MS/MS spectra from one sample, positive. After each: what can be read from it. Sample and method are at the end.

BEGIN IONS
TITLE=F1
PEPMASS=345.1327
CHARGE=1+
91.0543 1
113.0595 1
121.0283 81 C7H5O2+
131.0497 2
133.0280 1
133.0647 3
135.0437 4 C8H7O2+
139.0387 40 C7H7O3+
147.0805 11 C10H11O+
151.0389 4 C8H7O3+
153.0545 12 C8H9O3+
165.0544 1
175.0752 31 C11H11O2+
181.0678 1
193.0858 100 C11H13O3+
207.1010 5 C12H15O3+
END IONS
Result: Ion C19H21O6+, likely [M+H]+ of C19H20O6; structure open. Retention time: 315 s.

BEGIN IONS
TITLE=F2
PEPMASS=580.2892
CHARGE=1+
87.0440 3
89.0418 5
90.0453 1
91.0377 5
91.0540 28 C7H7+
107.0488 4 C7H7O+
113.0595 2
135.0801 70 C9H11O+
143.0700 96 C7H11O3+
144.0733 5
145.0643 2
145.0751 2
161.0957 3
173.0958 100 C12H13O+
174.0991 2
191.0746 1
191.1062 12 C12H15O2+
193.0855 50 C11H13O3+
209.1168 83 C12H17O3+
259.1321 4
261.1115 13 C15H17O4+
277.1426 14
293.1524 1
305.1525 2
309.1479 1
327.1583 8
341.1741 3
427.2104 9
447.3454 1
477.2260 2
545.2494 2
END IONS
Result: The ion is C31H43NNaO8+. Another ion of the same compound would help confirm this. Retention time: 315 s.

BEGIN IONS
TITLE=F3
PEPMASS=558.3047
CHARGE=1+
81.0699 2
83.0490 3
87.0440 5 C4H7O2+
91.0541 17 C7H7+
95.0854 4
107.0487 1
109.0646 1
113.0595 19 C6H9O2+
123.0800 6 C8H11O+
127.0751 10 C7H11O2+
131.0490 5 C9H7O+
131.0703 3
133.0646 5 C9H9O+
135.0439 46 C8H7O2+
135.0803 16 C9H11O+
137.1323 18 C10H17+
143.0702 72 C7H11O3+
149.0593 2
157.0858 3
161.0963 3
163.0749 3
165.1274 4 C11H17O+
173.0959 100 C12H13O+
183.1379 3
191.1058 6 C12H15O2+
193.0850 4
209.1166 13 C12H17O3+
211.0961 1
259.1330 3
261.1117 4
277.1429 45 C16H21O4+
311.1271 14 C19H19O4+
447.3422 2
492.4017 2
495.2378 2
558.3052 10 C31H44NO8+ (precursor)
END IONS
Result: Ion C31H44NO8+, likely [M+NH4]+ of C31H40O8; structure open. Class: Benzene and substituted derivatives. Retention time: 316 s.
Possible structures for C31H40O8 [M+NH4]+ (probability): C=C(C)C(=O)OCC(O)COc1ccc(C(C)(C)c2ccc(OCC(COC(=O)C(=C)C)OCC)cc2)cc1 (in silico) (16%); C=C(C)C(=O)OCC(O)COc1c(C)cc(Cc2cc(C)c(OCC(O)COC(=O)C(=C)C)c(C)c2)cc1C (7%); other (77%)

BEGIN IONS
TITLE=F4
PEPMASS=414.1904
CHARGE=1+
91.0541 91 C7H7+
119.0853 10 C9H11+
135.0802 2
261.1115 100 C15H17O4+
311.1268 15 C19H19O4+
END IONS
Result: The ion is C23H28NO6+. Retention time: 320 s.

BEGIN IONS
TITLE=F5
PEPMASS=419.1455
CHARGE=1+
91.0541 100 C7H7+
159.0415 5 C8H8NaO2+
261.1117 99 C15H17O4+
283.0934 53 C15H16NaO4+
311.1270 16
333.1091 22 C19H18NaO4+ (C4H6O2 lost)
419.1446 84 C23H24NaO6+ (precursor)
END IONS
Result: The ion is C23H24NaO6+. Another ion of the same compound would help confirm this. Retention time: 320 s.

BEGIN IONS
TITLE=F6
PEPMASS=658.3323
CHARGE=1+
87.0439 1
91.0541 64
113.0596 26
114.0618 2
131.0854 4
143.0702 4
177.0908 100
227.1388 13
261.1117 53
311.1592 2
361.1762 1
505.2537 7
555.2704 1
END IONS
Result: Not annotated. Retention time: 324 s.

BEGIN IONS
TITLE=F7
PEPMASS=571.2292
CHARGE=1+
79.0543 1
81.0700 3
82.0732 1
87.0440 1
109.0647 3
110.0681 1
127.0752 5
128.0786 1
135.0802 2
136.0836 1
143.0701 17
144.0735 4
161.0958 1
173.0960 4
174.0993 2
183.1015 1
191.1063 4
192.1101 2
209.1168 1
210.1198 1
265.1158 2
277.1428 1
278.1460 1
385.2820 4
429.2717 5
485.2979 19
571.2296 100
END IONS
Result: No confident match or formula. Retention time: 329 s.

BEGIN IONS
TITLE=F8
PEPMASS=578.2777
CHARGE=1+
79.0543 1
87.0440 2
89.0419 100 C4H9S+
103.0388 2
107.0490 3
113.0596 1
117.0696 2
131.0489 6 C9H7O+
133.0646 4
135.0438 46 C8H7O2+
135.0795 1
141.0906 1
143.0701 48 C7H11O3+
145.0645 5 C10H9O+
145.1009 3
147.0801 3
149.0596 1
158.0729 1
173.0959 99 C12H13O+
191.0733 29 C8H15O3S+
191.1052 3
259.1325 1
277.1427 17 C16H21O4+
307.1353 21 C17H23O3S+
325.1461 12 C17H25O4S+
447.3460 2
543.2399 2
578.2794 21 C30H44NO8S+ (precursor)
END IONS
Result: Ion C30H44NO8S+, likely [M+NH4]+ of C30H40O8S; structure open. Retention time: 331 s.
Possible structures for C30H40O8S [M+NH4]+ (probability): C=C(C)C(=O)OCC(O)COc1ccc(C(C)(C)c2ccc(OCC(O)COC(=O)C(C)(C)SC)cc2)cc1 (in silico) (12%); other (88%)

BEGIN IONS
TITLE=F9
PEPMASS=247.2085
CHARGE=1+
79.0213 33 C2H7OS+
85.1012 13 C6H13+
124.0868 7
247.2087 100 C14H31OS+ (precursor)
END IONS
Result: The ion is C14H31OS+. Retention time: 332 s.

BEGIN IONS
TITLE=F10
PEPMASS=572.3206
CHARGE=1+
81.0699 2
83.0856 16
87.0440 3 C4H7O2+
91.0541 1 C7H7+
107.0491 1 C7H7O+
109.0647 3
111.0803 8 C7H11O+
113.0597 2
129.0908 28 C7H13O2+
135.0802 14 C9H11O+
143.0701 100 C7H11O3+
144.0737 1
161.0959 5 C11H13O+
173.0959 28 C12H13O+
185.1171 5 C10H17O3+
191.1064 31 C12H15O2+
209.1170 13 C12H17O3+
259.1315 1 C16H19O3+
277.1428 13
305.1526 2 C21H21O2+
319.1874 1
427.2105 1
447.3466 1
END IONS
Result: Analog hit: {(Propane-2,2-diyl)bis[(4,1-phenylene)oxy]-2-hydroxypropane-3,1-diyl} bis(2-methylprop-2-enoate) | C=C(C)C(=O)OCC(O)COc1ccc(C(C)(C)c2ccc(OCC(O)COC(=O)C(=C)C)cc2)cc1 | [M+NH4]+ | delta +42.0470 | +C3H6. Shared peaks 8, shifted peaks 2. That gives C32H42O8 ([M+NH4]+). The link is tentative. Retention time: 332 s.

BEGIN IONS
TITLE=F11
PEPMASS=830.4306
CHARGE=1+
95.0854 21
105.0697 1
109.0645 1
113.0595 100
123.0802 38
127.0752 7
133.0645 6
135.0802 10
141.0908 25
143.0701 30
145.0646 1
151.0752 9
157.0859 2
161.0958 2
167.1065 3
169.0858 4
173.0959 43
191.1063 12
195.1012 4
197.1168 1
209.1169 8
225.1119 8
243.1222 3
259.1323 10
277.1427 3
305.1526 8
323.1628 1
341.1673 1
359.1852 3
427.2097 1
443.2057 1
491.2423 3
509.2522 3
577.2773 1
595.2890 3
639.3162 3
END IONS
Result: No confident match or formula. Retention time: 341 s.

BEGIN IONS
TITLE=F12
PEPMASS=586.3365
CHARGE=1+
83.0858 2
87.0440 3
97.1011 20 C7H13+
125.0962 5 C8H13O+
135.0803 11 C9H11O+
143.0702 100 C7H11O3+
143.1065 73 C8H15O2+
161.0960 12 C11H13O+
173.0960 23 C12H13O+
191.1064 22 C12H15O2+
199.1329 1
209.1173 5 C12H17O3+
259.1329 1
277.1431 14 C16H21O4+
293.1514 2
305.1527 2
447.3460 1
END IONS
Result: Ion C33H48NO8+, likely [M+NH4]+ of C33H44O8; structure open. Retention time: 344 s.

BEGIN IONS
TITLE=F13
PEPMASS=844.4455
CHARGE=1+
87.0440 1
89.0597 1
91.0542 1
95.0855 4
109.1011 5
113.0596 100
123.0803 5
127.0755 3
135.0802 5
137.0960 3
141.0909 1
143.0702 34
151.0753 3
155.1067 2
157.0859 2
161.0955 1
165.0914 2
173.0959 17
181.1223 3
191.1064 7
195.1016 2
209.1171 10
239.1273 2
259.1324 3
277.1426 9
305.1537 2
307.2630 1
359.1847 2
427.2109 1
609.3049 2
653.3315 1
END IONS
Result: No confident match or formula. Retention time: 347 s.

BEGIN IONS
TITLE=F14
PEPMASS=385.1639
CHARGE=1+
121.0283 100 C7H5O2+
131.0488 1
133.0283 1
133.0648 1
139.0388 50 C7H7O3+
147.0803 5 C10H11O+
151.0388 7 C8H7O3+
175.0752 23 C11H11O2+
193.0858 96 C11H13O3+
247.1323 2
265.1431 8 C15H21O4+
313.1057 2
385.1641 22 C22H25O6+ (precursor)
END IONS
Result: The ion is C22H25O6+. Retention time: 355 s.

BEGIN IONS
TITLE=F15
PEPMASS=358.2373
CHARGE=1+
105.0335 100 C7H5O+
113.0594 2
122.0598 5
135.1166 7 C10H15+
137.0957 1
163.1121 3
183.1016 2
201.0913 5 C13H13O2+
219.1750 12 C15H23O+
239.1426 14 C17H19O+
257.1548 2
285.1476 3
341.2126 11 C22H29O3+ (NH3 lost)
END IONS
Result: The ion is C22H32NO3+. Retention time: 372 s.

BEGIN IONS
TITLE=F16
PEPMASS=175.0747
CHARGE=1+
88.0214 3
91.0542 21 C7H7+ (C4H4O2 lost)
105.0336 2
105.0698 2
107.0490 5 C7H7O+ (C4H4O lost)
116.0621 1
117.0698 1
119.0493 2
119.0855 9 C9H11+ (C2O2 lost)
121.0283 100 C7H5O2+ (C4H6 lost)
129.0697 4
130.0318 3
131.0491 7 C9H7O+ (C2H4O lost)
132.0566 2
133.0282 11 C8H5O2+ (C3H6 lost)
133.0647 4
147.0442 5 C9H7O2+ (C2H4 lost)
147.0803 27 C10H11O+ (CO lost)
151.0389 29
157.0650 2
165.0543 2
175.0750 63 C11H11O2+ (precursor)
END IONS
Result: The ion is C11H11O2+. Retention time: 376 s.

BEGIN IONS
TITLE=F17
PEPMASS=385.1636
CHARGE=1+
91.0541 2
107.0489 2
109.0647 2
119.0490 1
121.0283 100 C7H5O2+
121.0637 2
123.0439 5 C7H7O2+
131.0491 5 C9H7O+
133.0281 3
133.0645 5 C9H9O+
139.0388 42 C7H7O3+
147.0803 20 C10H11O+
151.0388 11 C8H7O3+
175.0752 69 C11H11O2+
181.0492 4
193.0857 68 C11H13O3+
205.0859 1
211.0954 2
247.1324 6 C15H19O3+
265.1429 9 C15H21O4+
313.1059 3
385.1640 26 C22H25O6+ (precursor)
END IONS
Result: The ion is C22H25O6+. Retention time: 378 s.

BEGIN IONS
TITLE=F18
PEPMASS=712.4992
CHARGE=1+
81.0700 32 C6H9+
87.0440 30 C4H7O2+
89.0596 73
95.0855 34 C7H11+
97.1012 14 C7H13+
107.0855 67 C8H11+
121.1012 36 C9H13+
125.0595 25 C7H9O2+
125.0962 53 C8H13O+
133.0857 38
135.1166 21 C10H15+
143.0700 72 C7H11O3+
143.1062 43 C8H15O2+
147.1165 24 C11H15+
149.1325 36 C11H17+
159.1165 12 C12H15+
163.1121 20 C11H15O+
169.0859 45 C9H13O3+
181.1220 32 C11H17O2+
183.1014 76 C10H15O3+
189.1634 12 C14H21+
195.1376 11 C12H19O2+
199.1324 12 C11H19O3+
227.1267 42 C12H19O4+
241.1432 27 C13H21O4+
265.1798 11 C16H25O3+
305.2110 67 C19H29O3+
311.2212 11 C18H31O4+
319.2253 41 C20H31O3+
323.2212 100 C19H31O4+
337.2375 68 C20H33O4+
341.2332 79 C19H33O5+
355.2478 78 C20H35O5+
659.4467 22 C39H63O8+ (2 H2O + NH3 lost)
677.4661 47 C39H65O9+ (H2O + NH3 lost)
695.4717 75 C39H67O10+ (NH3 lost)
END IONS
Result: Ion C39H70NO10+, likely [M+NH4]+ of C39H66O10; structure open. Retention time: 392 s.

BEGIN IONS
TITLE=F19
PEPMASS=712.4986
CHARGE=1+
81.0700 27 C6H9+
95.0855 23 C7H11+
97.0648 14 C6H9O+
97.1012 11 C7H13+
107.0855 34 C8H11+
109.1012 31 C8H13+
111.0805 13 C7H11O+
121.1011 20 C9H13+
125.0596 28 C7H9O2+
125.0960 37 C8H13O+
137.1324 13 C10H17+
143.0702 100 C7H11O3+
147.1164 9 C11H15+
149.1324 14 C11H17+
155.1429 11 C10H19O+
165.1274 9 C11H17O+
167.1430 12 C11H19O+
169.0858 25 C9H13O3+
171.1016 11 C9H15O3+
177.1635 13 C13H21+
183.1016 59 C10H15O3+
195.1740 13 C13H23O+
241.1435 16 C13H21O4+
267.1591 13 C15H23O4+
281.1746 15 C16H25O4+
287.2003 10 C19H27O2+
301.2149 14 C20H29O2+
305.2106 20 C19H29O3+
319.2263 22 C20H31O3+
323.2214 44 C19H31O4+
337.2369 47 C20H33O4+
341.2322 60 C19H33O5+
355.2480 50 C20H35O5+
659.4518 14 C39H63O8+ (2 H2O + NH3 lost)
677.4625 32 C39H65O9+ (H2O + NH3 lost)
695.4724 92 C39H67O10+ (NH3 lost)
END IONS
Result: Ion C39H70NO10+, likely [M+NH4]+ of C39H66O10; structure open. Retention time: 437 s.

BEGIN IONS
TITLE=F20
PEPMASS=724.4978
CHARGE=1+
81.0699 13 C6H9+
95.0854 12 C7H11+
97.0647 14 C6H9O+
97.1011 9 C7H13+
107.0854 29 C8H11+
109.1011 22 C8H13+
121.1010 10 C9H13+
125.0596 36 C7H9O2+
125.0959 26 C8H13O+
135.0802 11 C9H11O+
137.0960 19 C9H13O+
143.0702 100 C7H11O3+
149.1323 6 C11H17+
153.0909 9 C9H13O2+
155.1066 8 C9H15O2+
155.1428 11 C10H19O+
163.0752 44 C10H11O2+
167.1429 6 C11H19O+
171.1015 7 C9H15O3+
177.1636 9 C13H21+
181.0857 23 C10H13O3+
183.1014 35 C10H15O3+
193.1587 6 C13H21O+
195.1741 9 C13H23O+
199.0962 40 C10H15O4+
211.1688 12 C13H23O2+
241.1431 10 C13H21O4+
281.1740 8 C16H25O4+
301.2153 8 C20H29O2+
319.2263 14 C20H31O3+
335.2212 25 C20H31O4+
337.2368 26 C20H33O4+
353.2320 48 C20H33O5+
355.2476 25 C20H35O5+
689.4628 11 C40H65O9+ (H2O + NH3 lost)
707.4720 19 C40H67O10+ (NH3 lost)
END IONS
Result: Ion C40H70NO10+, likely [M+NH4]+ of C40H66O10; structure open. Retention time: 437 s.

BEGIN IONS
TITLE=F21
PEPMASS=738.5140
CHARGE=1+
81.0700 18 C6H9+
93.0699 10 C7H9+
95.0854 24 C7H11+
97.0647 15 C6H9O+
97.1010 7 C7H13+
107.0854 22 C8H11+
109.1011 22 C8H13+
121.1011 34 C9H13+
125.0596 35 C7H9O2+
125.0960 18 C8H13O+
135.0803 10 C9H11O+
137.0959 16 C9H13O+
139.1116 19 C9H15O+
143.0702 100 C7H11O3+
149.1323 6 C11H17+
153.0909 9 C9H13O2+
163.0752 36 C10H11O2+
167.1429 7 C11H19O+
171.1019 9 C9H15O3+
177.1634 8 C13H21+
181.0858 18 C10H13O3+
183.1014 43 C10H15O3+
195.1743 8 C13H23O+
199.0962 33 C10H15O4+
241.1430 10 C13H21O4+
319.2265 10 C20H31O3+
335.2213 13 C20H31O4+
337.2369 21 C20H33O4+
349.2368 15 C21H33O4+
351.2527 9 C21H35O4+
353.2322 25 C20H33O5+
355.2475 29 C20H35O5+
367.2477 20 C21H35O5+
369.2635 12 C21H37O5+
703.4779 10 C41H67O9+ (H2O + NH3 lost)
721.4882 17 C41H69O10+ (NH3 lost)
END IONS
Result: Ion C41H72NO10+, likely [M+NH4]+ of C41H68O10; structure open. Retention time: 447 s.

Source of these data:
Source: Homo sapiens
MS platform: Q Exactive
Study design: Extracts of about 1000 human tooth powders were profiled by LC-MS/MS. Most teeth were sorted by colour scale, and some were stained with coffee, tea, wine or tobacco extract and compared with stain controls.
Material: tooth powder
Extract: methanol-water (1:1)
Method: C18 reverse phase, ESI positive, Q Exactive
Clinical group: no disease reported
Dataset: phase2 1000 teeth
Keywords: Teeth, Stains
